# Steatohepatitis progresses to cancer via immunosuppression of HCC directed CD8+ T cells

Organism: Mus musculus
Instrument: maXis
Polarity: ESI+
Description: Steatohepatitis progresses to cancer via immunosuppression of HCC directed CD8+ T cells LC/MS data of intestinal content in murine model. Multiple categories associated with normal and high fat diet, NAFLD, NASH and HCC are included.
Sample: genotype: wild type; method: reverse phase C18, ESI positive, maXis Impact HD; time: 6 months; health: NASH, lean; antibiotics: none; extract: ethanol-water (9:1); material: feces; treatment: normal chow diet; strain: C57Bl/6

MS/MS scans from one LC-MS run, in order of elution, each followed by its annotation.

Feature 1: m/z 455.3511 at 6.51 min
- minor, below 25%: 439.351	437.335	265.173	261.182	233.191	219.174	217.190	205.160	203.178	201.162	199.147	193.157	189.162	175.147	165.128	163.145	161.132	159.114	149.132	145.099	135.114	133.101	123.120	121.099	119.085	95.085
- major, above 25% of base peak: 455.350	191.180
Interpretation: The ion is C30H47O3+. Estimated probability 1.00.
Peak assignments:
  95.085 C7H11+
  119.085 C9H11+
  133.101 C10H13+
  149.132 C11H17+
  161.132 C12H17+
  165.128 C11H17O+
  175.147 C13H19+
  189.162 C14H21+
  191.180 C14H23+
  193.157 C13H21O+
  199.147 C15H19+
  201.162 C15H21+
  203.178 C15H23+
  219.174 C15H23O+
  455.350 precursor

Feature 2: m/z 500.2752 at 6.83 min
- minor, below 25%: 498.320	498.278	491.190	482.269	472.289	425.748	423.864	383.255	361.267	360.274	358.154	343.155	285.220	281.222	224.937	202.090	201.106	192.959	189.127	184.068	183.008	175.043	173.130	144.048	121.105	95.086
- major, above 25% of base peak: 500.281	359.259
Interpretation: Formula only (level 4): ion C25H43NO7P+; adduct uncertain.
Peak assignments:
  95.086 C7H11+
  189.127 C13H17O+
  281.222 C14H34O3P+
  285.220 C20H29O+
  343.155 C16H26NO5P+•
  358.154 C17H27O6P+•
  359.259 C23H35O3+
  500.281 precursor

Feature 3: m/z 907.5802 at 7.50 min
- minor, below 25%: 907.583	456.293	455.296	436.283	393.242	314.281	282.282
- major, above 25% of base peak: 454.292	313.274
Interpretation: The ion is C42H89N2O14P2+. Class: Glycerophospholipids. Estimated probability 1.00.
Peak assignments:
  313.274 C19H37O3+
  907.583 precursor

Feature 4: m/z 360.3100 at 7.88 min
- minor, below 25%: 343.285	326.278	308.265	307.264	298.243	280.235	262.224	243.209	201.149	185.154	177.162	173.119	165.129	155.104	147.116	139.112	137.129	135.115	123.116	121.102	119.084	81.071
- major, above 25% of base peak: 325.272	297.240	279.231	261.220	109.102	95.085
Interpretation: Ion C20H42NO4+, likely [M+NH4]+ of C20H38O4; structure open. Estimated probability 0.92.
Peak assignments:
  81.071 C6H9+
  95.085 C7H11+
  109.102 C8H13+
  121.102 C9H13+
  123.116 C9H15+
  139.112 C9H15O+
  147.116 C11H15+
  177.162 C13H21+
  185.154 C11H21O2+
  201.149 C11H21O3+
  243.209 C18H27+
  261.220 C18H29O+ (loss of C2H13NO3)
  279.231 C18H31O2+ (loss of C2H11NO2)
  297.240 C18H33O3+ (loss of C2H9NO)
  307.264 C20H35O2+ (loss of 2 H2O + NH3)
  325.272 C20H37O3+ (loss of H2O + NH3)
  343.285 C20H39O4+ (loss of NH3)

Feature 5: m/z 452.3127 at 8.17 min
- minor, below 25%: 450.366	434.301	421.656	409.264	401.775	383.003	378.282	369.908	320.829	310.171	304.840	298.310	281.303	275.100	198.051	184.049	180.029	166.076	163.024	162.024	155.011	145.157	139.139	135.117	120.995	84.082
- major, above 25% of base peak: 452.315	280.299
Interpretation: Ion formula probably C22H47NO6P+. Estimated probability 0.80.
Peak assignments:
  84.082 C5H10N+
  135.117 C10H15+
  155.011 C3H8O5P+
  280.299 C19H38N+
  298.310 C19H40NO+
  434.301 C22H45NO5P+ (loss of H2O)
  452.315 precursor

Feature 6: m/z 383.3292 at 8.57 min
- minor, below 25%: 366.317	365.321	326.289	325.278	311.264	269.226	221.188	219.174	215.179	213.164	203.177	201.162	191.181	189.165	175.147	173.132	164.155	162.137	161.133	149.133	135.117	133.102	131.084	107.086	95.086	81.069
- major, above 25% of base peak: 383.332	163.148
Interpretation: The ion is C27H43O+. Estimated probability 1.00.
Peak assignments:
  81.069 C6H9+
  95.086 C7H11+
  107.086 C8H11+
  135.117 C10H15+
  163.148 C12H19+
  173.132 C13H17+
  175.147 C13H19+
  213.164 C16H21+
  215.179 C16H23+
  219.174 C15H23O+
  221.188 C15H25O+
  269.226 C20H29+
  365.321 C27H41+ (loss of H2O)
  383.332 precursor

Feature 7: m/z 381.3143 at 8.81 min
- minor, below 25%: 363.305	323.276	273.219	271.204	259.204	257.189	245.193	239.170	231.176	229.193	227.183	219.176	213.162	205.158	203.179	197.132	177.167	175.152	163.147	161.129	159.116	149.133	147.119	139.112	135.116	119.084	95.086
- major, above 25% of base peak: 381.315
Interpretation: The ion is C27H41O+. Estimated probability 0.95.
Peak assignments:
  95.086 C7H11+
  119.084 C9H11+
  135.116 C10H15+
  139.112 C9H15O+
  149.133 C11H17+
  159.116 C12H15+
  163.147 C12H19+
  197.132 C15H17+
  203.179 C15H23+
  205.158 C14H21O+
  213.162 C16H21+
  229.193 C17H25+
  257.189 C18H25O+
  259.204 C18H27O+
  271.204 C19H27O+
  273.219 C19H29O+
  363.305 C27H39+ (loss of H2O)
  381.315 precursor

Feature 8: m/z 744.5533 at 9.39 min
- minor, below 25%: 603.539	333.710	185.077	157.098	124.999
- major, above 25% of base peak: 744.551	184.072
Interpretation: The ion is C41H79NO8P+. Estimated probability 1.00.
Peak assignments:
  184.072 C5H15NO4P+
  744.551 precursor
